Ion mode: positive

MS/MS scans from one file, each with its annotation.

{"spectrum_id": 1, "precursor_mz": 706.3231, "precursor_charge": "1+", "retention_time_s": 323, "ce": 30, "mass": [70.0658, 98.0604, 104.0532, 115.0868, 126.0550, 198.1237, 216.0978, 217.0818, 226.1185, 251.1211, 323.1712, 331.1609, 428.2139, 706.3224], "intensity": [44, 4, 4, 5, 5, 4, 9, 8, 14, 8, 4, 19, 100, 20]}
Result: C32H48N7O9S+; most likely C32H47N7O9S as [M+H]+. No structure assigned. Likely class: Polypeptides. Estimated probability 0.97.
Annotated peaks: m/z 706.3224 C32H48N7O9S+ precursor; m/z 428.2139 C18H30N5O7+; m/z 331.1609 C13H23N4O6+; m/z 251.1211 C13H19N2OS+; m/z 226.1185 C10H16N3O3+; m/z 217.0818 C8H13N2O5+; m/z 216.0978 C8H14N3O4+; m/z 198.1237 C9H16N3O2+; m/z 126.0550 C6H8NO2+; m/z 115.0868 C5H11N2O+; m/z 104.0532 C4H10NS+; m/z 98.0604 C5H8NO+; m/z 70.0658 C4H8N+
Ranked candidates for C32H47N7O9S [M+H]+: CSCCC(N)C(=O)NC(Cc1ccccc1)C(=O)N1CCCC1C(=O)N1CCCC1C(=O)NC(CCC(N)=O)C(=O)NC(CO)C(=O)O (in silico), p=0.18; other, p=0.82

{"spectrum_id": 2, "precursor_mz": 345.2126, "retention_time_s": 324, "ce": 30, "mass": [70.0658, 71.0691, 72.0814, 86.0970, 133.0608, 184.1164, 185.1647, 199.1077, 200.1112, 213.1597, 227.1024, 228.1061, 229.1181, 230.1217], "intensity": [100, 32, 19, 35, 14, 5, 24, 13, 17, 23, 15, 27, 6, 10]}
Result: Unassigned.

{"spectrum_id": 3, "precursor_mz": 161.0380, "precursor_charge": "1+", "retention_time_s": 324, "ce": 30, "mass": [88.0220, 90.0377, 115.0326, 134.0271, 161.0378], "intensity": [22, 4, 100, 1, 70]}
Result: C5H9N2O2S+; most likely C5H8N2O2S as [M+H]+. No structure assigned. Likely class: Carboxylic acids and derivatives. Estimated probability 0.99.
Annotated peaks: m/z 161.0378 C5H9N2O2S+ precursor; m/z 115.0326 C4H7N2S+ (loss of CH2O2); m/z 88.0220 C3H6NS+ (loss of C2H3NO2)

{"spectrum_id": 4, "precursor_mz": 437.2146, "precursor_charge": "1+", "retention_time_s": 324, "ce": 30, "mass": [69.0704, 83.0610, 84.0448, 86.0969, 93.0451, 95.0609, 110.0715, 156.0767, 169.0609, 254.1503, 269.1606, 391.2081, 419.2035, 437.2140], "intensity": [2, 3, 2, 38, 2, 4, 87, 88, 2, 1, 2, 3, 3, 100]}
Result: Ion formula C19H29N6O6+; adduct and structure open. Likely class: Polypeptides. Estimated probability 0.96.
Annotated peaks: m/z 437.2140 C19H29N6O6+ precursor; m/z 156.0767 C6H10N3O2+; m/z 110.0715 C5H8N3+; m/z 95.0609 C5H7N2+; m/z 86.0969 C5H12N+

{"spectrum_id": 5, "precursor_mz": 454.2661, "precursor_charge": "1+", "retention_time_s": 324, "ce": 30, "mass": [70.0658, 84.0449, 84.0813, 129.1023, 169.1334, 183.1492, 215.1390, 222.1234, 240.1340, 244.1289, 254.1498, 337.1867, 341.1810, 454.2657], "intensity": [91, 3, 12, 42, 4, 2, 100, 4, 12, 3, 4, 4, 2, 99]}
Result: C21H36N5O6+; most likely C21H35N5O6 as [M+H]+. No structure assigned. Likely class: Polypeptides. Estimated probability 0.98.
Annotated peaks: m/z 454.2657 C21H36N5O6+ precursor; m/z 240.1340 C11H18N3O3+; m/z 222.1234 C11H16N3O2+; m/z 215.1390 C10H19N2O3+; m/z 169.1334 C9H17N2O+; m/z 129.1023 C6H13N2O+; m/z 84.0813 C5H10N+; m/z 70.0658 C4H8N+
Ranked candidates for C21H35N5O6 [M+H]+: CC(C)C(NC(=O)C1CCCN1C(=O)C(CCCCN)NC(=O)C1CCC(=O)N1)C(=O)O (in silico), p=0.21; other, p=0.79

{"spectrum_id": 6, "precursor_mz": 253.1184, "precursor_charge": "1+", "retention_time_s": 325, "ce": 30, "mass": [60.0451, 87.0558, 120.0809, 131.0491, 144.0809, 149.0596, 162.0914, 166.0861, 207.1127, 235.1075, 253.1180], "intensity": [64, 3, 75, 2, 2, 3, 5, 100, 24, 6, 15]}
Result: Ser-phe, NC(CO)C(=O)NC(Cc1ccccc1)C(=O)O or a close isomer (C12H16N2O4, [M+H]+). Likely class: Carboxylic acids and derivatives. Estimated probability 0.94.
Annotated peaks: m/z 253.1180 C12H17N2O4+ precursor; m/z 235.1075 C12H15N2O3+ (loss of H2O); m/z 207.1127 C11H15N2O2+ (loss of CH2O2); m/z 166.0861 C9H12NO2+ (loss of C3H5NO2); m/z 162.0914 C10H12NO+ (loss of C2H5NO3); m/z 120.0809 C8H10N+ (loss of C4H7NO4); m/z 60.0451 C2H6NO+ (loss of C10H11NO3)
Ranked candidates for C12H16N2O4 [M+H]+: Ser-phe, NC(CO)C(=O)NC(Cc1ccccc1)C(=O)O, p=0.94; other, p=0.06

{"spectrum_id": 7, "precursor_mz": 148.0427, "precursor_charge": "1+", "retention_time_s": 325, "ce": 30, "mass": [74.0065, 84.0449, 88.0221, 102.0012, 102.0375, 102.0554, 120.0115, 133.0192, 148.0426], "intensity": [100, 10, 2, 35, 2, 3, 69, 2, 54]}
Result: Ion formula C5H10NO2S+; adduct and structure open. Estimated probability 0.94.
Annotated peaks: m/z 148.0426 C5H10NO2S+ precursor; m/z 120.0115 C3H6NO2S+ (loss of C2H4); m/z 102.0012 C3H4NOS+ (loss of C2H6O); m/z 84.0449 C4H6NO+ (loss of CH4OS); m/z 74.0065 C2H4NS+ (loss of C3H6O2)
Ranked candidates: thiomorpholine-3-carboxylic acid, O=C(O)C1CSCCN1 as [M+H]+, p=0.21; Hydroxyethylcysteine, NC(CSCCO)C(=O)O as [M+H-H2O]+, p=0.16; other, p=0.63

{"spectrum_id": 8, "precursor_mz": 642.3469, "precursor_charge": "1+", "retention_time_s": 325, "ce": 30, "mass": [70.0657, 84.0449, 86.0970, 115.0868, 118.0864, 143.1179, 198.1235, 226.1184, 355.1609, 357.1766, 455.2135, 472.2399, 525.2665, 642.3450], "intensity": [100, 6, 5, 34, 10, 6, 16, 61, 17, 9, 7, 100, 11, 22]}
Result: C28H48N7O10+; most likely C28H47N7O10 as [M+H]+. No structure assigned. Estimated probability 0.99.
Annotated peaks: m/z 642.3450 C28H48N7O10+ precursor; m/z 525.2665 C23H37N6O8+ (loss of C5H11NO2); m/z 472.2399 C20H34N5O8+ (loss of C8H14N2O2); m/z 455.2135 C20H31N4O8+ (loss of C8H17N3O2); m/z 226.1184 C10H16N3O3+; m/z 198.1235 C9H16N3O2+; m/z 143.1179 C7H15N2O+; m/z 118.0864 C5H12NO2+; m/z 115.0868 C5H11N2O+; m/z 86.0970 C5H12N+; m/z 84.0449 C4H6NO+; m/z 70.0657 C4H8N+

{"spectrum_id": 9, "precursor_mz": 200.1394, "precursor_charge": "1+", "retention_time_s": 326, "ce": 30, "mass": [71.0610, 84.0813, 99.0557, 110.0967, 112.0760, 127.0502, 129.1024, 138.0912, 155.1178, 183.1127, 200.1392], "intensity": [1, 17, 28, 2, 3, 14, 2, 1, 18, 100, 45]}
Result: Ion formula C9H18N3O2+; adduct and structure open. Estimated probability 0.99.
Annotated peaks: m/z 200.1392 C9H18N3O2+ precursor; m/z 183.1127 C9H15N2O2+ (loss of NH3); m/z 155.1178 C8H15N2O+ (loss of CH3NO); m/z 127.0502 C5H7N2O2+ (loss of C4H11N); m/z 99.0557 C4H7N2O+ (loss of C5H11NO); m/z 84.0813 C5H10N+ (loss of C4H8N2O2)

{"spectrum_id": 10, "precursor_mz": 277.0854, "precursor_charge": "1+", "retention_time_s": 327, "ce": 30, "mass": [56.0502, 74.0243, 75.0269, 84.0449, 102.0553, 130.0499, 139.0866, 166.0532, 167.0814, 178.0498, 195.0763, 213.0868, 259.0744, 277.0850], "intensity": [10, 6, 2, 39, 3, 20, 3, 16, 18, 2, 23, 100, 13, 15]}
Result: Ion formula C10H17N2O5S+; adduct and structure open. Likely class: Carboxylic acids and derivatives. Estimated probability 1.00.
Annotated peaks: m/z 277.0850 C10H17N2O5S+ precursor; m/z 259.0744 C10H15N2O4S+ (loss of H2O); m/z 213.0868 C9H13N2O4+ (loss of CH4OS); m/z 195.0763 C9H11N2O3+ (loss of CH6O2S); m/z 167.0814 C8H11N2O2+ (loss of C2H6O3S); m/z 166.0532 C5H12NO3S+ (loss of C5H5NO2); m/z 130.0499 C5H8NO3+ (loss of C5H9NO2S); m/z 84.0449 C4H6NO+ (loss of C6H11NO4S); m/z 74.0243 C2H4NO2+; m/z 56.0502 C3H6N+

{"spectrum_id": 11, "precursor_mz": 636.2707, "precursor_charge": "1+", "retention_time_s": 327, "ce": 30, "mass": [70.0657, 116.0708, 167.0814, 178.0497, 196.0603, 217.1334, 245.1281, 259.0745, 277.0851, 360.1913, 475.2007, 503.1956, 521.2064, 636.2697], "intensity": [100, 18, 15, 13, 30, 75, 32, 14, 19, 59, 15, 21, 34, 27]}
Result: C29H42N5O9S+; most likely C29H41N5O9S as [M+H]+. No structure assigned. Estimated probability 0.96.
Annotated peaks: m/z 636.2697 C29H42N5O9S+ precursor; m/z 521.2064 C24H33N4O7S+ (loss of C5H9NO2); m/z 503.1956 C24H31N4O6S+ (loss of C5H11NO3); m/z 277.0851 C10H17N2O5S+; m/z 259.0745 C10H15N2O4S+; m/z 245.1281 C14H17N2O2+; m/z 217.1334 C13H17N2O+; m/z 196.0603 C9H10NO4+; m/z 178.0497 C9H8NO3+; m/z 167.0814 C8H11N2O2+; m/z 116.0708 C5H10NO2+; m/z 70.0657 C4H8N+
Ranked candidates for C29H41N5O9S [M+H]+: CS(=O)CCC(NC(=O)C(N)CCC(=O)O)C(=O)N1CCCC1C(=O)NC(Cc1ccccc1)C(=O)N1CCCC1C(=O)O (in silico), p=0.22; other, p=0.78

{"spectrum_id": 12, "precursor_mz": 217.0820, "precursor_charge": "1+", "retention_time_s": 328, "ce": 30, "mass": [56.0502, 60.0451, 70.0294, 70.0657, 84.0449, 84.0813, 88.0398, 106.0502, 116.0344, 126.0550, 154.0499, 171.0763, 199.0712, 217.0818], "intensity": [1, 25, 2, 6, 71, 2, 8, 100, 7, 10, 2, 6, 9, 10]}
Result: Ion formula C8H13N2O5+; adduct and structure open. May be an in-source fragment. Estimated probability 1.00.
Annotated peaks: m/z 217.0818 C8H13N2O5+ precursor; m/z 199.0712 C8H11N2O4+ (loss of H2O); m/z 171.0763 C7H11N2O3+ (loss of CH2O2); m/z 126.0550 C6H8NO2+ (loss of C2H5NO3); m/z 116.0344 C4H6NO3+ (loss of C4H7NO2); m/z 106.0502 C3H8NO3+ (loss of C5H5NO2); m/z 88.0398 C3H6NO2+ (loss of C5H7NO3); m/z 84.0449 C4H6NO+ (loss of C4H7NO4); m/z 70.0657 C4H8N+ (loss of C4H5NO5); m/z 60.0451 C2H6NO+ (loss of C6H7NO4)

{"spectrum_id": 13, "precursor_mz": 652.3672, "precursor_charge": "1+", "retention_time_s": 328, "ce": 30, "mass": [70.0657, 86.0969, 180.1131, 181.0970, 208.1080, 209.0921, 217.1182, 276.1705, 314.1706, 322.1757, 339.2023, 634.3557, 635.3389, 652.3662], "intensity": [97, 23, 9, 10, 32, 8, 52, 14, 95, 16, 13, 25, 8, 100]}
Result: C30H50N7O9+; most likely C30H49N7O9 as [M+H]+. No structure assigned. Estimated probability 0.92.
Annotated peaks: m/z 652.3662 C30H50N7O9+ precursor; m/z 635.3389 C30H47N6O9+ (loss of NH3); m/z 634.3557 C30H48N7O8+ (loss of H2O); m/z 322.1757 C16H24N3O4+; m/z 314.1706 C14H24N3O5+; m/z 276.1705 C15H22N3O2+; m/z 217.1182 C9H17N2O4+; m/z 209.0921 C10H13N2O3+; m/z 208.1080 C10H14N3O2+; m/z 181.0970 C9H13N2O2+; m/z 180.1131 C9H14N3O+; m/z 86.0969 C5H12N+; m/z 70.0657 C4H8N+

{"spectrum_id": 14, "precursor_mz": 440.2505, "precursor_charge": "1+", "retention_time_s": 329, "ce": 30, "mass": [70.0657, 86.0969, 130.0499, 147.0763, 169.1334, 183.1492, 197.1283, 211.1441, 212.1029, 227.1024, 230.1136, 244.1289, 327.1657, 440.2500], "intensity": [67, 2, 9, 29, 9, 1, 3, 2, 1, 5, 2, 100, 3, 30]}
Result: C20H34N5O6+; most likely C20H33N5O6 as [M+H]+. No structure assigned. Likely class: Polypeptides. Estimated probability 1.00.
Annotated peaks: m/z 440.2500 C20H34N5O6+ precursor; m/z 244.1289 C10H18N3O4+ (loss of C10H16N2O2); m/z 227.1024 C10H15N2O4+; m/z 169.1334 C9H17N2O+; m/z 147.0763 C5H11N2O3+; m/z 130.0499 C5H8NO3+; m/z 70.0657 C4H8N+
Ranked candidates for C20H33N5O6 [M+H]+: CC(C)C(NC(=O)C1CCCN1)C(=O)N1CCCC1C(=O)NC(CCC(N)=O)C(=O)O (in silico), p=0.22; other, p=0.78

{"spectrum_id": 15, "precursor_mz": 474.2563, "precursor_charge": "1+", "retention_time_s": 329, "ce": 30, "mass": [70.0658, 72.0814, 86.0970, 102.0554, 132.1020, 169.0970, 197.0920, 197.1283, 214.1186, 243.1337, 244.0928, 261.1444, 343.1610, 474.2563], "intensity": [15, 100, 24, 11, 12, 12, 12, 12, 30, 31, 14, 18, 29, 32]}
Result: C20H36N5O8+; most likely C20H35N5O8 as [M+H]+. No structure assigned. Estimated probability 0.99.
Annotated peaks: m/z 474.2563 C20H36N5O8+ precursor; m/z 343.1610 C14H23N4O6+ (loss of C6H13NO2); m/z 261.1444 C11H21N2O5+; m/z 244.0928 C9H14N3O5+; m/z 243.1337 C11H19N2O4+; m/z 214.1186 C9H16N3O3+; m/z 197.1283 C10H17N2O2+; m/z 197.0920 C9H13N2O3+; m/z 169.0970 C8H13N2O2+; m/z 132.1020 C6H14NO2+; m/z 102.0554 C4H8NO2+; m/z 86.0970 C5H12N+; m/z 72.0814 C4H10N+; m/z 70.0658 C4H8N+
Ranked candidates for C20H35N5O8 [M+H]+: CC(C)CC(NC(=O)C(CCC(=O)O)NC(=O)C(CC(N)=O)NC(=O)C(N)C(C)C)C(=O)O (in silico), p=0.10; CCC(C)C(NC(=O)C(CCC(=O)O)NC(=O)C(CC(N)=O)NC(=O)C(N)C(C)C)C(=O)O (in silico), p=0.05; other, p=0.85

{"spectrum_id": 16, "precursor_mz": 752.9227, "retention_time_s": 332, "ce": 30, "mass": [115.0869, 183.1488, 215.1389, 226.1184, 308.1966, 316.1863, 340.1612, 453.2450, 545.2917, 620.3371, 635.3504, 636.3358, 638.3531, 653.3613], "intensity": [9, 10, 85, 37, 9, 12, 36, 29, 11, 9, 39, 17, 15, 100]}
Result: No confident match or formula.

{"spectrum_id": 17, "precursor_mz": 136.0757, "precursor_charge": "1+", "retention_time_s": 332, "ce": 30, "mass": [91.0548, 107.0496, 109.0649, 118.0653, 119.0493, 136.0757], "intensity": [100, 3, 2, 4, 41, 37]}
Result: Ion formula C8H10NO+; adduct and structure open. May be an in-source fragment. Estimated probability 1.00.
Annotated peaks: m/z 136.0757 C8H10NO+ precursor; m/z 119.0493 C8H7O+ (loss of NH3); m/z 118.0653 C8H8N+ (loss of H2O); m/z 91.0548 C7H7+ (loss of CH3NO)

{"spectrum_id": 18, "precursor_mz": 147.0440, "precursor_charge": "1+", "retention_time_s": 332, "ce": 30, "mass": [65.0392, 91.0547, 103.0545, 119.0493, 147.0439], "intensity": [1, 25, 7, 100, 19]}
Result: Ion formula C9H7O2+; adduct and structure open. May be an in-source fragment. Estimated probability 1.00.
Annotated peaks: m/z 147.0439 C9H7O2+ precursor; m/z 119.0493 C8H7O+ (loss of CO); m/z 103.0545 C8H7+ (loss of CO2); m/z 91.0547 C7H7+ (loss of C2O2)

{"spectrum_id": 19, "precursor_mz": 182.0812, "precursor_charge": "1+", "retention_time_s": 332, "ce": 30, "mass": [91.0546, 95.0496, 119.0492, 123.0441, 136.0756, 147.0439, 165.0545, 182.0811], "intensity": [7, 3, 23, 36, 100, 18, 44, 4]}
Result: [M+H]+ of Tyrosine (C9H11NO3); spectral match. NC(Cc1ccc(O)cc1)C(=O)O.
Annotated peaks: m/z 182.0811 C9H12NO3+ precursor; m/z 165.0545 C9H9O3+ (loss of NH3); m/z 147.0439 C9H7O2+ (loss of H2O + NH3); m/z 136.0756 C8H10NO+ (loss of CH2O2); m/z 123.0441 C7H7O2+ (loss of C2H5NO); m/z 119.0492 C8H7O+ (loss of CH5NO2); m/z 95.0496 C6H7O+ (loss of C3H5NO2); m/z 91.0546 C7H7+ (loss of C2H5NO3)

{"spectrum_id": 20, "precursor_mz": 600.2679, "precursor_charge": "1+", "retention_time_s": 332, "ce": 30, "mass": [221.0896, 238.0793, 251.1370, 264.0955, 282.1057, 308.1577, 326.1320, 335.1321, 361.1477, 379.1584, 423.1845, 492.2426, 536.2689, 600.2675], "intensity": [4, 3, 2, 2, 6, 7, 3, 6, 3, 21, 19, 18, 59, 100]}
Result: C24H43N5NaO9S+; most likely C24H43N5O9S as [M+Na]+. No structure assigned. Likely class: Polypeptides. Another ion of the same compound would help confirm this. Estimated probability 0.92.
Annotated peaks: m/z 600.2675 C24H43N5NaO9S+ precursor; m/z 536.2689 C23H39N5NaO8+ (loss of CH4OS); m/z 492.2426 C21H35N5NaO7+ (loss of C3H8O2S); m/z 264.0955 C10H15N3NaO4+; m/z 251.1370 C11H20N2NaO3+; m/z 221.0896 C9H14N2NaO3+

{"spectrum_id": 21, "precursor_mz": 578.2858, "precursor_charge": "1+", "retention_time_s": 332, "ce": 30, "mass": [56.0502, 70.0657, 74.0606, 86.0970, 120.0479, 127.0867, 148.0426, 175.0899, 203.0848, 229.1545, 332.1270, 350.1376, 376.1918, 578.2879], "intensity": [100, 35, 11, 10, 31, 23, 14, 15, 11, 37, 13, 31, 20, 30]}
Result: C24H44N5O9S+; most likely C24H43N5O9S as [M+H]+. No structure assigned. Likely class: Polypeptides. Estimated probability 0.96.
Annotated peaks: m/z 578.2879 C24H44N5O9S+ precursor; m/z 350.1376 C13H24N3O6S+; m/z 332.1270 C13H22N3O5S+; m/z 229.1545 C11H21N2O3+; m/z 175.0899 C7H15N2OS+; m/z 148.0426 C5H10NO2S+; m/z 127.0867 C6H11N2O+; m/z 120.0479 C4H10NOS+; m/z 86.0970 C5H12N+; m/z 74.0606 C3H8NO+; m/z 70.0657 C4H8N+; m/z 56.0502 C3H6N+
Ranked candidates for C24H43N5O9S [M+H]+: CC(C)CC(NC(=O)C1CCCN1C(=O)C(CCS(C)=O)NC(=O)C(NC(=O)C(N)C(C)O)C(C)O)C(=O)O (in silico), p=0.10; CCC(C)C(NC(=O)C1CCCN1C(=O)C(CCS(C)=O)NC(=O)C(NC(=O)C(N)C(C)O)C(C)O)C(=O)O (in silico), p=0.03; other, p=0.87

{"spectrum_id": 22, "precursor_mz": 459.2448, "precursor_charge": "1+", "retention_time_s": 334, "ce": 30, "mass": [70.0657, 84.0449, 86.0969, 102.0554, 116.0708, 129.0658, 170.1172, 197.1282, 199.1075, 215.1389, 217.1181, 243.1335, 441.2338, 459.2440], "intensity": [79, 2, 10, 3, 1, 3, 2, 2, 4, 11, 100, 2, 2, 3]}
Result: Ion formula C20H35N4O8+; adduct and structure open. Likely class: Polypeptides. Estimated probability 0.99.
Annotated peaks: m/z 459.2440 C20H35N4O8+ precursor; m/z 217.1181 C9H17N2O4+; m/z 215.1389 C10H19N2O3+; m/z 86.0969 C5H12N+; m/z 70.0657 C4H8N+

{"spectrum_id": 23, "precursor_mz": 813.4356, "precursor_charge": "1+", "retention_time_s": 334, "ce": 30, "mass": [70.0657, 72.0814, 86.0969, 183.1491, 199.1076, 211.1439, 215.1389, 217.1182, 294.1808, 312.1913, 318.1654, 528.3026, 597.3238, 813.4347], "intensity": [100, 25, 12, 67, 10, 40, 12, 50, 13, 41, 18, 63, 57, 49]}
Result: C36H61N8O13+; most likely C36H60N8O13 as [M+H]+. No structure assigned. Likely class: Polypeptides. Estimated probability 0.96.
Annotated peaks: m/z 813.4347 C36H61N8O13+ precursor; m/z 318.1654 C13H24N3O6+; m/z 312.1913 C15H26N3O4+; m/z 294.1808 C15H24N3O3+; m/z 217.1182 C9H17N2O4+; m/z 215.1389 C10H19N2O3+; m/z 211.1439 C11H19N2O2+; m/z 199.1076 C9H15N2O3+; m/z 183.1491 C10H19N2O+; m/z 86.0969 C5H12N+; m/z 72.0814 C4H10N+; m/z 70.0657 C4H8N+

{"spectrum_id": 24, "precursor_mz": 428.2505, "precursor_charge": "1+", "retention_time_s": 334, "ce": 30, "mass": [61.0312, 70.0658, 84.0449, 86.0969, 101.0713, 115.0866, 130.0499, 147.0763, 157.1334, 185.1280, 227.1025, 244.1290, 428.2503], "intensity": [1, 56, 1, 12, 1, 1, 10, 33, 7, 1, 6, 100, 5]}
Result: C19H34N5O6+; most likely C19H33N5O6 as [M+H]+. No structure assigned. Likely class: Polypeptides. Estimated probability 1.00.
Annotated peaks: m/z 428.2503 C19H34N5O6+ precursor; m/z 244.1290 C10H18N3O4+ (loss of C9H16N2O2); m/z 227.1025 C10H15N2O4+; m/z 157.1334 C8H17N2O+; m/z 147.0763 C5H11N2O3+; m/z 130.0499 C5H8NO3+; m/z 86.0969 C5H12N+; m/z 70.0658 C4H8N+
Ranked candidates for C19H33N5O6 [M+H]+: CCC(C)C(NC(=O)C(C)N)C(=O)N1CCCC1C(=O)NC(CCC(N)=O)C(=O)O (in silico), p=0.10; CC(C)CC(NC(=O)C(C)N)C(=O)N1CCCC1C(=O)NC(CCC(N)=O)C(=O)O (in silico), p=0.07; other, p=0.83

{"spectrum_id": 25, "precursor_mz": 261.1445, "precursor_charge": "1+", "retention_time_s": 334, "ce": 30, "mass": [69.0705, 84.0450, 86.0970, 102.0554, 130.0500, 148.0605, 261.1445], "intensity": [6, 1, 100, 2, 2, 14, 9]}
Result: Level 2: Leu-Glu | C11H20N2O5 | [M+H]+ | CC(C)CC(N)C(=O)NC(CCC(=O)O)C(=O)O The isomer Isoleucylglutamate (CCC(C)C(N)C(=O)NC(CCC(=O)O)C(=O)O) fits about as well. Belongs to Carboxylic acids and derivatives.
Annotated peaks: m/z 261.1445 C11H21N2O5+ precursor; m/z 148.0605 C5H10NO4+ (loss of C6H11NO); m/z 130.0500 C5H8NO3+ (loss of C6H13NO2); m/z 102.0554 C4H8NO2+ (loss of C7H13NO3); m/z 86.0970 C5H12N+ (loss of C6H9NO5); m/z 84.0450 C4H6NO+ (loss of C7H15NO4); m/z 69.0705 C5H9+ (loss of C6H12N2O5)

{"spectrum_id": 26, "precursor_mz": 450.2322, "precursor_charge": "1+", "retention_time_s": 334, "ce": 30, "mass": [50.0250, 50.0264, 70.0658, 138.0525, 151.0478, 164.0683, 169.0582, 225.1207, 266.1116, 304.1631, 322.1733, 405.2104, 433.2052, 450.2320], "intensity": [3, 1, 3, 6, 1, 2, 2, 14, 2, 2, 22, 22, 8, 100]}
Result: C19H33N5NaO6+; most likely C19H33N5O6 as [M+Na]+. No structure assigned. Likely class: Polypeptides. Estimated probability 0.99.
Annotated peaks: m/z 450.2320 C19H33N5NaO6+ precursor; m/z 433.2052 C19H30N4NaO6+ (loss of NH3); m/z 405.2104 C18H30N4NaO5+ (loss of CH3NO); m/z 304.1631 C14H23N3NaO3+ (loss of C5H10N2O3); m/z 266.1116 C10H17N3NaO4+ (loss of C9H16N2O2); m/z 225.1207 C9H18N2NaO3+; m/z 169.0582 C5H10N2NaO3+; m/z 164.0683 C7H11NNaO2+; m/z 151.0478 C5H8N2NaO2+; m/z 138.0525 C5H9NNaO2+; m/z 70.0658 C4H8N+
Ranked candidates for C19H33N5O6 [M+Na]+: CC(C)CC(NC(=O)C(C)N)C(=O)N1CCCC1C(=O)NC(CCC(N)=O)C(=O)O (in silico), p=0.14; CCC(C)C(NC(=O)C(C)N)C(=O)N1CCCC1C(=O)NC(CCC(N)=O)C(=O)O (in silico), p=0.05; other, p=0.81

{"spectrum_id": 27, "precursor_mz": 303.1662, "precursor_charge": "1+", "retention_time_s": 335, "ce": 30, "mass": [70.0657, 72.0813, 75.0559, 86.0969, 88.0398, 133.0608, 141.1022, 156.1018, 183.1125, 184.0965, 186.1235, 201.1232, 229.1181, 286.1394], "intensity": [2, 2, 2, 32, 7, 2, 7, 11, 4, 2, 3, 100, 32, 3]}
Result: C12H23N4O5+; most likely C12H22N4O5 as [M+H]+. No structure assigned. Likely class: Polypeptides. Estimated probability 0.96.
Annotated peaks: m/z 229.1181 C10H17N2O4+ (loss of C2H6N2O); m/z 201.1232 C9H17N2O3+ (loss of C3H6N2O2); m/z 183.1125 C9H15N2O2+ (loss of C3H8N2O3); m/z 156.1018 C8H14NO2+ (loss of C4H9N3O3); m/z 141.1022 C7H13N2O+ (loss of C5H10N2O4); m/z 88.0398 C3H6NO2+; m/z 86.0969 C5H12N+

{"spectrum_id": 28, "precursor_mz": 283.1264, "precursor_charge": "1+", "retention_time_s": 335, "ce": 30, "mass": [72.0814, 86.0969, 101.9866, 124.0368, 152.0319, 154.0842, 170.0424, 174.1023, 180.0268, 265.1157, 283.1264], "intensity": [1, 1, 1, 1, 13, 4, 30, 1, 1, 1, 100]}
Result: C11H20N2NaO5+; most likely C11H20N2O5 as [M+Na]+. No structure assigned. Likely class: Carboxylic acids and derivatives. Estimated probability 0.99.
Annotated peaks: m/z 283.1264 C11H20N2NaO5+ precursor; m/z 265.1157 C11H18N2NaO4+ (loss of H2O); m/z 180.0268 C6H7NNaO4+ (loss of C5H13NO); m/z 170.0424 C5H9NNaO4+ (loss of C6H11NO); m/z 154.0842 C6H13NNaO2+ (loss of C5H7NO3); m/z 152.0319 C5H7NNaO3+ (loss of C6H13NO2)
Ranked candidates for C11H20N2O5 [M+Na]+: gamma-Glutamylleucine, CC(C)CC(NC(=O)CCC(N)C(=O)O)C(=O)O, p=0.13; gamma-Glu-Ile, CCC(C)C(NC(=O)CCC(N)C(=O)O)C(=O)O, p=0.05; Leu-Glu, CC(C)CC(N)C(=O)NC(CCC(=O)O)C(=O)O, p=0.04; Glu-Leu, CC(C)CC(NC(=O)C(N)CCC(=O)O)C(=O)O, p=0.03; other, p=0.75

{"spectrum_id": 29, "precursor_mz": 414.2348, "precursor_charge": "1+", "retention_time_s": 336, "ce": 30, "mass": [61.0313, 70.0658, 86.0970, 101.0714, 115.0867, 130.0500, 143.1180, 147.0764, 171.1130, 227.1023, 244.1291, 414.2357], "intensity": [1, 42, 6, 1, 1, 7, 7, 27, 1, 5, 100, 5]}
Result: C18H32N5O6+; most likely C18H31N5O6 as [M+H]+. No structure assigned. Estimated probability 1.00.
Annotated peaks: m/z 414.2357 C18H32N5O6+ precursor; m/z 244.1291 C10H18N3O4+ (loss of C8H14N2O2); m/z 227.1023 C10H15N2O4+ (loss of C8H17N3O2); m/z 147.0764 C5H11N2O3+; m/z 143.1180 C7H15N2O+; m/z 130.0500 C5H8NO3+; m/z 86.0970 C5H12N+; m/z 70.0658 C4H8N+
Ranked candidates for C18H31N5O6 [M+H]+: CC(C)CC(NC(=O)CN)C(=O)N1CCCC1C(=O)NC(CCC(N)=O)C(=O)O (in silico), p=0.06; CCC(C)C(NC(=O)CN)C(=O)N1CCCC1C(=O)NC(CCC(N)=O)C(=O)O (in silico), p=0.05; other, p=0.89

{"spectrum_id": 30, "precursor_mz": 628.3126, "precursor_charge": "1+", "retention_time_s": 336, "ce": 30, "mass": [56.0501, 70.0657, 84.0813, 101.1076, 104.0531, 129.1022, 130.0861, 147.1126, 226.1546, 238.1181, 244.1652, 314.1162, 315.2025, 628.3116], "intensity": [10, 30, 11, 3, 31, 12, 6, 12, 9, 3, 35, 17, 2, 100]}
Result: C27H46N7O8S+; most likely C27H45N7O8S as [M+H]+. No structure assigned. Likely class: Polypeptides. Estimated probability 0.91.
Annotated peaks: m/z 628.3116 C27H46N7O8S+ precursor; m/z 315.2025 C14H27N4O4+; m/z 244.1652 C11H22N3O3+; m/z 238.1181 C11H16N3O3+; m/z 226.1546 C11H20N3O2+; m/z 147.1126 C6H15N2O2+; m/z 130.0861 C6H12NO2+; m/z 129.1022 C6H13N2O+; m/z 104.0531 C4H10NS+; m/z 101.1076 C5H13N2+; m/z 84.0813 C5H10N+; m/z 70.0657 C4H8N+; m/z 56.0501 C3H6N+
Ranked candidates for C27H45N7O8S [M+H]+: CSCCC(NC(=O)C(C)NC(=O)C1CCC(=O)N1)C(=O)NC(C)C(=O)N1CCCC1C(=O)NC(CCCCN)C(=O)O (in silico), p=0.14; other, p=0.86

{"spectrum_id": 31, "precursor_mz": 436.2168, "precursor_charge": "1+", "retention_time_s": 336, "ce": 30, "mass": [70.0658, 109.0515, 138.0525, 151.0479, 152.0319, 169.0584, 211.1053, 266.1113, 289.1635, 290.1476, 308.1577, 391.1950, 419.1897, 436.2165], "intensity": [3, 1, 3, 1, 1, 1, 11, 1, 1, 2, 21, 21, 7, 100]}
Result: C18H31N5NaO6+; most likely C18H31N5O6 as [M+Na]+. No structure assigned. Likely class: Polypeptides. Estimated probability 1.00.
Annotated peaks: m/z 436.2165 C18H31N5NaO6+ precursor; m/z 419.1897 C18H28N4NaO6+ (loss of NH3); m/z 391.1950 C17H28N4NaO5+ (loss of CH3NO); m/z 290.1476 C13H21N3NaO3+ (loss of C5H10N2O3); m/z 266.1113 C10H17N3NaO4+ (loss of C8H14N2O2); m/z 211.1053 C8H16N2NaO3+; m/z 169.0584 C5H10N2NaO3+; m/z 138.0525 C5H9NNaO2+; m/z 109.0515 C4H5N4+; m/z 70.0658 C4H8N+
Ranked candidates for C18H31N5O6 [M+Na]+: CC(C)CC(N)C(=O)NCC(=O)N1CCCC1C(=O)NC(CCC(N)=O)C(=O)O (in silico), p=0.07; CCC(C)C(N)C(=O)NCC(=O)N1CCCC1C(=O)NC(CCC(N)=O)C(=O)O (in silico), p=0.03; other, p=0.90

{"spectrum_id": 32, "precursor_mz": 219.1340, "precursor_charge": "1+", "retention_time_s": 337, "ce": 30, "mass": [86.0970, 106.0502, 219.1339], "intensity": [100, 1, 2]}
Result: C9H19N2O4+; most likely C9H18N2O4 as [M+H]+. No structure assigned. Likely class: Carboxylic acids and derivatives. Estimated probability 1.00.
Annotated peaks: m/z 219.1339 C9H19N2O4+ precursor; m/z 86.0970 C5H12N+ (loss of C4H7NO4)
Ranked candidates for C9H18N2O4 [M+H]+: Leu-Ser, CC(C)CC(N)C(=O)NC(CO)C(=O)O, p=0.20; other, p=0.80

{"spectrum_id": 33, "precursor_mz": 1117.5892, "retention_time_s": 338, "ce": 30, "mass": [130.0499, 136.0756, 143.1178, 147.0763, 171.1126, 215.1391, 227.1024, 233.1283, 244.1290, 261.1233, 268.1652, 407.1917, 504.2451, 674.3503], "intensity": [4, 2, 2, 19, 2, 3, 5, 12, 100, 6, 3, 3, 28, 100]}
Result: Unassigned.
